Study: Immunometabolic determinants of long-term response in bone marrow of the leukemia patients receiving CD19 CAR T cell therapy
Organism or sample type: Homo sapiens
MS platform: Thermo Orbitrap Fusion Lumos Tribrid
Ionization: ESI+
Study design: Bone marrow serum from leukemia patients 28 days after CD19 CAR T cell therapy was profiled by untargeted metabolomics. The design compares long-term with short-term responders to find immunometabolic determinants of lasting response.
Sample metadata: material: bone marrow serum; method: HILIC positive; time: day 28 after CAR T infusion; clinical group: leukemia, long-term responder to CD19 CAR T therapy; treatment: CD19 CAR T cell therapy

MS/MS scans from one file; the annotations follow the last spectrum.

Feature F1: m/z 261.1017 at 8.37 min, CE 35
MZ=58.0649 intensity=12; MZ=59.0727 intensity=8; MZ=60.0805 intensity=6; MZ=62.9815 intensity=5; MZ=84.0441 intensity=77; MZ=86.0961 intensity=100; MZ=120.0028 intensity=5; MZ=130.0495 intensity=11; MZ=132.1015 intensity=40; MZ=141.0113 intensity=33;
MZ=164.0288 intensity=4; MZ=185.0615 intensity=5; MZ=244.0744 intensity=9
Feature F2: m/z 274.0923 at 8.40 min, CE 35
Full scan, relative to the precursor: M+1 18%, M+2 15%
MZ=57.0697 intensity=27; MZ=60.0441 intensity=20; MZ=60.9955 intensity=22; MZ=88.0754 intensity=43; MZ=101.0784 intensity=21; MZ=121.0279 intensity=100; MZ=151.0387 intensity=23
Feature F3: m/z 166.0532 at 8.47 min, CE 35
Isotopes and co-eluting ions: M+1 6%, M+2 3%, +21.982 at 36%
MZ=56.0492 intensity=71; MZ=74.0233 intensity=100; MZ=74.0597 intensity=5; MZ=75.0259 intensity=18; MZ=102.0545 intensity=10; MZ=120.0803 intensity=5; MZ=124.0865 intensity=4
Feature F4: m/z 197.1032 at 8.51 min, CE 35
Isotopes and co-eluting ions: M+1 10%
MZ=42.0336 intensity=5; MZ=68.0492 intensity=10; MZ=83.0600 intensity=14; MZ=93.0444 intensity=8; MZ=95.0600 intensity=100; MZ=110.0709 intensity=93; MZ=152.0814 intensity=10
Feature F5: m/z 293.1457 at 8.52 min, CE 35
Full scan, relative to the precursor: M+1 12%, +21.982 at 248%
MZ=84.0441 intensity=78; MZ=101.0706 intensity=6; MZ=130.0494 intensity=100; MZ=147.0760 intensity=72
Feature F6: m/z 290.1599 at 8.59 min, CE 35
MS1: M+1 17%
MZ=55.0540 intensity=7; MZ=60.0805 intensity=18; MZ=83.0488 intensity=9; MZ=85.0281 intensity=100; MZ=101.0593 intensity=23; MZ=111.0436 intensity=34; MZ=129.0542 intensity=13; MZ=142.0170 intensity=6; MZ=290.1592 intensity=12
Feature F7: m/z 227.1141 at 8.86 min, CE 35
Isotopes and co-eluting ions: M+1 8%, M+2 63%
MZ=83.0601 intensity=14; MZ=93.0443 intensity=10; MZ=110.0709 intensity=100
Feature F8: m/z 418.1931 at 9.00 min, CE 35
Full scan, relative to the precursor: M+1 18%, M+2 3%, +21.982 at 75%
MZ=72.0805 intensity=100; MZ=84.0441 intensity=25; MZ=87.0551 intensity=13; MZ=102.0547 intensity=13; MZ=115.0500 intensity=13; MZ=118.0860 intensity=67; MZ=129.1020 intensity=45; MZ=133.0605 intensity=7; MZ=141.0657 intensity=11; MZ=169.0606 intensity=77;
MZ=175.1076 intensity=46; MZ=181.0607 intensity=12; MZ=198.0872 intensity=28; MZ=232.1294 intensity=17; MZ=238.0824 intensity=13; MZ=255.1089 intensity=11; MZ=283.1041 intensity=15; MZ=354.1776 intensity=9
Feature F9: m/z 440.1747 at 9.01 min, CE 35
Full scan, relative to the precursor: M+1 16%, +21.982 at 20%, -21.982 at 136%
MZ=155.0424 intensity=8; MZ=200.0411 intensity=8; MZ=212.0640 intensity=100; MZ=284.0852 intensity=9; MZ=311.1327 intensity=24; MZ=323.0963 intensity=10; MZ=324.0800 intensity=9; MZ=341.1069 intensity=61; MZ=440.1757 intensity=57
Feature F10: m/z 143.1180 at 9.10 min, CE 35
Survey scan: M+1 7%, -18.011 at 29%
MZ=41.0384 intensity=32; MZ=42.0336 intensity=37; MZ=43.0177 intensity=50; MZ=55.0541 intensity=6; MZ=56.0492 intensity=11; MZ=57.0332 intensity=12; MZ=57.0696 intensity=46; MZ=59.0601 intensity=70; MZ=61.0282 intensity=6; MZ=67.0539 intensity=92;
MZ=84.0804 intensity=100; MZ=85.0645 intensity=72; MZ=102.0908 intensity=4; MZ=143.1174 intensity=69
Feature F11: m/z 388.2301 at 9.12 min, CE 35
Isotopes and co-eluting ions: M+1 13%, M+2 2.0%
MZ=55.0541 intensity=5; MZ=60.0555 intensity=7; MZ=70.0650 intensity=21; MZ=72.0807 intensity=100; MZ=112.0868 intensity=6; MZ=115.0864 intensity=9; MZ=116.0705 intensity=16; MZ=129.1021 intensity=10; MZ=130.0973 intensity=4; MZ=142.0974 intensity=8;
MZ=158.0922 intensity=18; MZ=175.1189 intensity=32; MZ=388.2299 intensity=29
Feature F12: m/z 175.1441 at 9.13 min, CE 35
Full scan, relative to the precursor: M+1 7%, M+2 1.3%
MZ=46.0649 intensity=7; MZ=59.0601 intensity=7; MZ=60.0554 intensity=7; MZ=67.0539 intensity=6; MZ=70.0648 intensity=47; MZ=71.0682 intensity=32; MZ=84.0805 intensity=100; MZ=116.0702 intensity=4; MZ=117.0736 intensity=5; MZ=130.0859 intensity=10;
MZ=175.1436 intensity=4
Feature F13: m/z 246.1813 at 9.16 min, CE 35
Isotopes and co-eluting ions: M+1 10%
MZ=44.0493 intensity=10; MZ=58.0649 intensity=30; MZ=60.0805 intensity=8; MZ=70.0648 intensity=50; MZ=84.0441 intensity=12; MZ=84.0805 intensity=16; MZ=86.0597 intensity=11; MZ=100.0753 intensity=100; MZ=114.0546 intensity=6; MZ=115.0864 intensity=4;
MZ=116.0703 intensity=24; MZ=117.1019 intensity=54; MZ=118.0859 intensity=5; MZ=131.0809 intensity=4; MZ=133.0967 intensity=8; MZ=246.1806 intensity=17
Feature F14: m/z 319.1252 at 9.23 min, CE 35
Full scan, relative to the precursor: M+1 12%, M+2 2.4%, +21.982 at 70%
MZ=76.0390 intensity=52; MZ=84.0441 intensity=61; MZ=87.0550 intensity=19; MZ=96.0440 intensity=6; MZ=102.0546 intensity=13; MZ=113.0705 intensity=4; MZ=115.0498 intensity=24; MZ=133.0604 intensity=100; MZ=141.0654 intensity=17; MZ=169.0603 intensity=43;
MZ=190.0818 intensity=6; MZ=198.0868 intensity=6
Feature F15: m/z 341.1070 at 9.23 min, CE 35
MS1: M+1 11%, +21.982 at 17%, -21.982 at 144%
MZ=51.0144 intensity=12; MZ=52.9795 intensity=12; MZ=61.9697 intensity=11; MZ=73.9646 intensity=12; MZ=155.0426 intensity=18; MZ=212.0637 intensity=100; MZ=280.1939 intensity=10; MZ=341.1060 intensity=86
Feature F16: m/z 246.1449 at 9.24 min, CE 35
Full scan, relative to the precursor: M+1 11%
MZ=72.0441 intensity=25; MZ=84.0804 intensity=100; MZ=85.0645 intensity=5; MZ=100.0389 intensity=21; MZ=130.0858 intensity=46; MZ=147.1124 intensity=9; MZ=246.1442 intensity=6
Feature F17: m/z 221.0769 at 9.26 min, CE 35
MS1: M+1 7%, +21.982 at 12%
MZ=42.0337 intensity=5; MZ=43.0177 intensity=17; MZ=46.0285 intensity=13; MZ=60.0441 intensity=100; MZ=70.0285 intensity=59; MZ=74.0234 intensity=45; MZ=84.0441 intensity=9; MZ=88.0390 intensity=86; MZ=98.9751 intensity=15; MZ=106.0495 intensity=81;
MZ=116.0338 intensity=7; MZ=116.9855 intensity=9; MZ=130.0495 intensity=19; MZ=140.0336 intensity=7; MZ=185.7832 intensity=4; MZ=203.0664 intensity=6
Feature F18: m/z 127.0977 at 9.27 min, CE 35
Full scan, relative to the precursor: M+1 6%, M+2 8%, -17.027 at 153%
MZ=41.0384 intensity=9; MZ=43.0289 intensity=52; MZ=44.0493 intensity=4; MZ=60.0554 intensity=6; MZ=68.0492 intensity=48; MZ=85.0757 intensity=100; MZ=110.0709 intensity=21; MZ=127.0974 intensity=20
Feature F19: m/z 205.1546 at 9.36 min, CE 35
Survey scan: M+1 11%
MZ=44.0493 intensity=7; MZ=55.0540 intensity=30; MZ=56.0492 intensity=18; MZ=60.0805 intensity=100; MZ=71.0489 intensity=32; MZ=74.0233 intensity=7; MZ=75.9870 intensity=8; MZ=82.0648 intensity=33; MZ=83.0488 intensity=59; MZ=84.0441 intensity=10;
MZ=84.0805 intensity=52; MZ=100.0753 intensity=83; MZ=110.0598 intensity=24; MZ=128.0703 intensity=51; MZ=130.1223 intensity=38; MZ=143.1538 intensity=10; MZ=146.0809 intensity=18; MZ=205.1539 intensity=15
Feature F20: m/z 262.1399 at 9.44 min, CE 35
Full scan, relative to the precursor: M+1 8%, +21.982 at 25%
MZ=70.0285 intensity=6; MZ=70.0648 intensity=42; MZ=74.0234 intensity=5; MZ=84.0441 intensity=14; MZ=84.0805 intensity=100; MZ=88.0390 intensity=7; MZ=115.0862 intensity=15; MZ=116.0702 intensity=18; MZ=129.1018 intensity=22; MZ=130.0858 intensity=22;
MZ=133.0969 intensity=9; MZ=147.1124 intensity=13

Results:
F1 (261.1017): Ion formula C9H17N4O3S+; adduct and structure open. Another ion of the same compound would help confirm this.
Peak assignments: 58.0649 C3H8N+; 60.0805 C3H10N+; 84.0441 C4H6NO+ (loss of C5H11N3O2S); 86.0961 C5H12N+ (loss of C4H5N3O3S); 130.0495 C5H8NO3+ (loss of C4H9N3S); 132.1015 C6H14NO2+ (loss of C3H3N3OS); 141.0113 C5H5N2OS+ (loss of C4H12N2O2); 244.0744 C9H14N3O3S+ (loss of NH3)
F2 (274.0923): Ion formula probably C11H16NO7+. Class: Carboxylic acids and derivatives.
Chance of each structure for C11H17NO8 [M+H-H2O]+: 50% 5-N-Acetyl-2-deoxy-2,3-didehydro-neuraminic acid, CC(=O)NC1C(O)C=C(C(=O)O)OC1C(O)C(O)CO; 50% something else
Peak assignments: 57.0697 C4H9+; 60.0441 C2H6NO+; 88.0754 C4H10NO+ (loss of C7H6O6); 121.0279 C7H5O2+ (loss of C4H11NO5); 151.0387 C8H7O3+ (loss of C3H9NO4)
F3 (166.0532): Methionine sulfoxide, C5H11NO3S, [M+H]+, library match (level 2). SMILES CS(=O)CCC(N)C(=O)O. Compound class: Organic acids and derivatives / Carboxylic acids and derivatives.
Peak assignments: 56.0492 C3H6N+ (loss of C2H6O3S); 74.0233 C2H4NO2+ (loss of C3H8OS); 74.0597 C3H8NO+ (loss of C2H4O2S); 102.0545 C4H8NO2+ (loss of CH4OS)
F4 (197.1032): Ion C8H13N4O2+, likely [M+H]+ of C8H12N4O2; structure open. Class: Carboxylic acids and derivatives.
Chance of each structure for C8H12N4O2 [M+H]+: 43% 2-acetamido-3-(1H-imidazol-5-yl)propanamide, CC(=O)NC(Cc1cnc[nH]1)C(N)=O; 32% N-acetyl-2-amino-3-(1H-imidazol-5-yl)propanamide, CC(=O)NC(=O)C(N)Cc1cnc[nH]1; 25% something else
Peak assignments: 42.0336 C2H4N+ (loss of C6H9N3O2); 68.0492 C4H6N+ (loss of C4H7N3O2); 83.0600 C4H7N2+ (loss of C4H6N2O2); 93.0444 C5H5N2+ (loss of C3H8N2O2); 95.0600 C5H7N2+ (loss of C3H6N2O2); 110.0709 C5H8N3+ (loss of C3H5NO2); 152.0814 C7H10N3O+ (loss of CH3NO)
F5 (293.1457): Ion formula C10H21N4O6+; adduct and structure open. Class: Carboxylic acids and derivatives.
Peak assignments: 84.0441 C4H6NO+; 101.0706 C4H9N2O+ (loss of C6H12N2O5); 130.0494 C5H8NO3+ (loss of C5H13N3O3); 147.0760 C5H11N2O3+ (loss of C5H10N2O3)
F6 (290.1599): Ion C13H24NO6+, likely [M+H]+ of C13H23NO6; structure open. Class: Fatty Acyls.
Peak assignments: 55.0540 C4H7+; 60.0805 C3H10N+; 83.0488 C5H7O+; 85.0281 C4H5O2+; 101.0593 C5H9O2+ (loss of C8H15NO4); 111.0436 C6H7O2+ (loss of C7H17NO4); 129.0542 C6H9O3+ (loss of C7H15NO3); 290.1592 C13H24NO6+ (precursor)
F7 (227.1141): Ion C9H15N4O3+, likely [M+H]+ of C9H14N4O3; structure open. Class: Carboxylic acids and derivatives.
Chance of each structure for C9H14N4O3 [M+H]+: 12% CC(NC(=O)C(N)Cc1cnc[nH]1)C(=O)O; 3% Alanylhistidine, CC(N)C(=O)NC(Cc1cnc[nH]1)C(=O)O; 85% something else
Peak assignments: 83.0601 C4H7N2+ (loss of C5H8N2O3); 93.0443 C5H5N2+ (loss of C4H10N2O3); 110.0709 C5H8N3+ (loss of C4H7NO3)
F8 (418.1931): Ion C16H28N5O8+, likely [M+H]+ of C16H27N5O8; structure open. Class: Polypeptides.
Chance of each structure for C16H27N5O8 [M+H]+: 21% CC(C)C(NC(=O)CNC(=O)CNC(=O)CNC(=O)C(N)CCC(=O)O)C(=O)O (in silico); 79% something else
Peak assignments: 72.0805 C4H10N+; 84.0441 C4H6NO+; 87.0551 C3H7N2O+; 102.0547 C4H8NO2+; 115.0500 C4H7N2O2+; 118.0860 C5H12NO2+; 129.1020 C6H13N2O+; 133.0605 C4H9N2O3+; 141.0657 C6H9N2O2+; 169.0606 C7H9N2O3+; 175.1076 C7H15N2O3+; 181.0607 C8H9N2O3+; 198.0872 C8H12N3O3+; 283.1041 C13H17NO6+•
F9 (440.1747): Ion C16H27N5NaO8+, likely [M+Na]+ of C16H27N5O8; structure open.
Chance of each structure for C16H27N5O8 [M+Na]+: 11% CC(C)C(NC(=O)CNC(=O)C(CC(N)=O)NC(=O)CCC(N)C(=O)O)C(=O)O (in silico); 89% something else
Peak assignments: 155.0424 C4H8N2NaO3+; 200.0411 C5H6N5O4+; 212.0640 C6H11N3NaO4+; 284.0852 C9H15N3NaO6+ (loss of C7H12N2O2); 323.0963 C13H18NNaO7+•; 324.0800 C11H15N3NaO7+ (loss of C5H12N2O); 440.1757 C16H27N5NaO8+ (precursor)
F10 (143.1180): Ion formula C7H15N2O+; adduct and structure open. May be an in-source fragment.
Peak assignments: 41.0384 C3H5+ (loss of C4H10N2O); 42.0336 C2H4N+ (loss of C5H11NO); 43.0177 C2H3O+ (loss of C5H12N2); 55.0541 C4H7+ (loss of C3H8N2O); 56.0492 C3H6N+ (loss of C4H9NO); 57.0332 C3H5O+ (loss of C4H10N2); 57.0696 C4H9+ (loss of C3H6N2O); 59.0601 C2H7N2+ (loss of C5H8O); 67.0539 C5H7+ (loss of C2H8N2O); 84.0804 C5H10N+ (loss of C2H5NO); 85.0645 C5H9O+ (loss of C2H6N2); 102.0908 C5H12NO+ (loss of C2H3N); 143.1174 C7H15N2O+ (precursor)
F11 (388.2301): Ion C15H30N7O5+, likely [M+H]+ of C15H29N7O5; structure open. Class: Polypeptides.
Peak assignments: 55.0541 C4H7+; 70.0650 C4H8N+; 72.0807 C4H10N+; 112.0868 C5H10N3+; 115.0864 C5H11N2O+; 116.0705 C5H10NO2+; 129.1021 C6H13N2O+; 130.0973 C5H12N3O+; 142.0974 C6H12N3O+; 158.0922 C6H12N3O2+; 175.1189 C6H15N4O2+; 388.2299 C15H30N7O5+ (precursor)
F12 (175.1441): Ion formula C8H19N2O2+; adduct and structure open. Class: Carboxylic acids and derivatives.
Peak assignments: 46.0649 C2H8N+ (loss of C6H11NO2); 59.0601 C2H7N2+ (loss of C6H12O2); 67.0539 C5H7+ (loss of C3H12N2O2); 70.0648 C4H8N+ (loss of C4H11NO2); 84.0805 C5H10N+ (loss of C3H9NO2); 116.0702 C5H10NO2+ (loss of C3H9N); 130.0859 C6H12NO2+ (loss of C2H7N); 175.1436 C8H19N2O2+ (precursor)
F13 (246.1813): Ion formula C11H24N3O3+; adduct and structure open.
Chance of each structure for C11H24N3O3 [M]+: 30% C[N+](C)(C)CC(=O)NCCCCC(N)C(=O)O; 8% C[N+](C)(C)CC(=O)NC(CCCCN)C(=O)O (in silico); 62% something else
Peak assignments: 44.0493 C2H6N+; 58.0649 C3H8N+ (loss of C8H16N2O3); 60.0805 C3H10N+ (loss of C8H14N2O3); 70.0648 C4H8N+ (loss of C7H16N2O3); 84.0441 C4H6NO+ (loss of C7H18N2O2); 84.0805 C5H10N+ (loss of C6H14N2O3); 86.0597 C4H8NO+ (loss of C7H16N2O2); 100.0753 C5H10NO+ (loss of C6H14N2O2); 114.0546 C5H8NO2+ (loss of C6H16N2O); 115.0864 C5H11N2O+ (loss of C6H13NO2); 116.0703 C5H10NO2+ (loss of C6H14N2O); 117.1019 C5H13N2O+ (loss of C6H11NO2); 118.0859 C5H12NO2+ (loss of C6H12N2O); 131.0809 C5H11N2O2+ (loss of C6H13NO); 133.0967 C5H13N2O2+ (loss of C6H11NO); 246.1806 C11H24N3O3+ (precursor)
F14 (319.1252): Ion C11H19N4O7+, likely [M+H]+ of C11H18N4O7; structure open. Class: Polypeptides.
Chance of each structure for C11H18N4O7 [M+H]+: 21% NC(CCC(=O)O)C(=O)NCC(=O)NCC(=O)NCC(=O)O (in silico); 79% something else
Peak assignments: 76.0390 C2H6NO2+; 84.0441 C4H6NO+; 87.0550 C3H7N2O+; 96.0440 C5H6NO+; 102.0546 C4H8NO2+; 113.0705 C5H9N2O+; 115.0498 C4H7N2O2+; 133.0604 C4H9N2O3+ (loss of C7H10N2O4); 141.0654 C6H9N2O2+ (loss of C5H10N2O5); 169.0603 C7H9N2O3+ (loss of C4H10N2O4); 190.0818 C6H12N3O4+ (loss of C5H7NO3); 198.0868 C8H12N3O3+ (loss of C3H7NO4)
F15 (341.1070): Ion C11H18N4NaO7+, likely [M+Na]+ of C11H18N4O7; structure open. Class: Polypeptides. Another ion of the same compound would help confirm this.
Peak assignments: 155.0426 C4H8N2NaO3+ (loss of C7H10N2O4); 212.0637 C6H11N3NaO4+ (loss of C5H7NO3); 341.1060 C11H18N4NaO7+ (precursor)
F16 (246.1449): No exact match. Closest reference: NIL, CC(N)=NCCCCC(N)C(=O)O ([M+H]+ 188.1394), shifted by +58.0055 (+C2H2O2). So [M+H]+ of C10H19N3O4. The link is tentative.
Peak assignments: 84.0804 C5H10N+ (loss of C5H10N2O4); 85.0645 C5H9O+ (loss of C5H11N3O3); 100.0389 C4H6NO2+ (loss of C6H14N2O2); 130.0858 C6H12NO2+ (loss of C4H8N2O2); 246.1442 C10H20N3O4+ (precursor)
F17 (221.0769): Ion C7H13N2O6+, likely [M+H]+ of C7H12N2O6; structure open.
Chance of each structure for C7H12N2O6 [M+H]+: 43% beta-Aspartylserine, NC(CC(=O)NC(CO)C(=O)O)C(=O)O; 57% something else
Peak assignments: 42.0337 C2H4N+ (loss of C5H9NO6); 43.0177 C2H3O+ (loss of C5H10N2O5); 46.0285 CH4NO+ (loss of C6H9NO5); 60.0441 C2H6NO+ (loss of C5H7NO5); 70.0285 C3H4NO+ (loss of C4H9NO5); 74.0234 C2H4NO2+ (loss of C5H9NO4); 84.0441 C4H6NO+ (loss of C3H7NO5); 88.0390 C3H6NO2+ (loss of C4H7NO4); 106.0495 C3H8NO3+ (loss of C4H5NO3); 116.0338 C4H6NO3+ (loss of C3H7NO3); 130.0495 C5H8NO3+ (loss of C2H5NO3); 140.0336 C6H6NO3+ (loss of CH7NO3); 203.0664 C7H11N2O5+ (loss of H2O)
F18 (127.0977): Ion C5H11N4+, likely [M+H]+ of C5H10N4; structure open. Class: Organonitrogen compounds.
Chance of each structure for C5H10N4 [M+H]+: 50% 2-(3-cyanopropyl)guanidine, N#CCCCN=C(N)N; 3% CC1CC=NN1C(=N)N (in silico); 47% something else
Peak assignments: 41.0384 C3H5+ (loss of C2H6N4); 44.0493 C2H6N+ (loss of C3H5N3); 68.0492 C4H6N+ (loss of CH5N3); 85.0757 C4H9N2+ (loss of CH2N2); 110.0709 C5H8N3+ (loss of NH3); 127.0974 C5H11N4+ (precursor)
F19 (205.1546): Ion formula C9H21N2O3+; adduct and structure open. Class: Carboxylic acids and derivatives.
Peak assignments: 44.0493 C2H6N+ (loss of C7H15NO3); 55.0540 C4H7+ (loss of C5H14N2O3); 56.0492 C3H6N+ (loss of C6H15NO3); 60.0805 C3H10N+ (loss of C6H11NO3); 71.0489 C4H7O+ (loss of C5H14N2O2); 74.0233 C2H4NO2+ (loss of C7H17NO); 82.0648 C5H8N+ (loss of C4H13NO3); 83.0488 C5H7O+ (loss of C4H14N2O2); 84.0441 C4H6NO+ (loss of C5H15NO2); 84.0805 C5H10N+ (loss of C4H11NO3); 100.0753 C5H10NO+ (loss of C4H11NO2); 110.0598 C6H8NO+ (loss of C3H13NO2); 128.0703 C6H10NO2+ (loss of C3H11NO); 130.1223 C7H16NO+ (loss of C2H5NO2); 143.1538 C8H19N2+ (loss of CH2O3); 146.0809 C6H12NO3+ (loss of C3H9N); 205.1539 C9H21N2O3+ (precursor)
F20 (262.1399): Ion C10H20N3O5+, likely [M+H]+ of C10H19N3O5; structure open. Class: Carboxylic acids and derivatives.
Chance of each structure for C10H19N3O5 [M+H]+: 18% N5-((S)-4-Amino-1-carboxybutyl)-glutamine, NCCCC(NC(=O)CCC(N)C(=O)O)C(=O)O; 82% something else
Peak assignments: 70.0285 C3H4NO+ (loss of C7H16N2O4); 70.0648 C4H8N+ (loss of C6H12N2O5); 74.0234 C2H4NO2+ (loss of C8H16N2O3); 84.0441 C4H6NO+ (loss of C6H14N2O4); 84.0805 C5H10N+ (loss of C5H10N2O5); 88.0390 C3H6NO2+ (loss of C7H14N2O3); 115.0862 C5H11N2O+ (loss of C5H9NO4); 116.0702 C5H10NO2+ (loss of C5H10N2O3); 129.1018 C6H13N2O+ (loss of C4H7NO4); 130.0858 C6H12NO2+ (loss of C4H8N2O3); 133.0969 C5H13N2O2+ (loss of C5H7NO3); 147.1124 C6H15N2O2+ (loss of C4H5NO3)
